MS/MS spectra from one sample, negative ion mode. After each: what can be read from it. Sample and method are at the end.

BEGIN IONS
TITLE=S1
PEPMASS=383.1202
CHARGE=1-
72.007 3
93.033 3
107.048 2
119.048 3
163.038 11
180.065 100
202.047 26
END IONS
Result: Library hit: Tyrosine; C9H11NO3; [2M+Na-2H]-; NC(Cc1ccc(O)cc1)C(=O)O. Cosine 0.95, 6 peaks. tR 359 s. Energy setting: 35.
Peak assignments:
  93.033 C4H6NaO-
  119.048 C6H8NaO-
  163.038 C7H8NaO3-
  180.065 C7H11NNaO3-

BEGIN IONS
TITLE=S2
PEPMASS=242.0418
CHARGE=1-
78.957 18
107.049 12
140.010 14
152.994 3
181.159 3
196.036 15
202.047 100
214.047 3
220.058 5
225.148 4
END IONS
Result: Precursor ion composition C8H8N3O6-; no structure assigned. tR 362 s. Energy setting: 35.
Peak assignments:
  140.010 C4H2N3O3-
  196.036 C7H6N3O4-

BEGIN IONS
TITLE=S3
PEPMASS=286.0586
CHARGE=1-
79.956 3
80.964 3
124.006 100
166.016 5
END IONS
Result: Ion C8H16NO8S-, likely [M-H]- of C8H17NO8S; structure open. tR 447 s. Energy setting: 35.
Peak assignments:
  166.016 C7H4NO4-

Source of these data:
Sample origin: Homo sapiens
MS platform: Thermo Q Exactive Orbitrap
Study design: Primary NK cells from human blood and mouse spleen were profiled by metabolomics either freshly isolated or after 3 days of IL-2/IL-15 culture. The design compares naive and cytokine-activated NK cells.
Treatment: IL-2 and IL-15 stimulation
Material: primary NK cells from blood
Time: day 3
Dataset: Primary human and mouse NK cell metabolomics
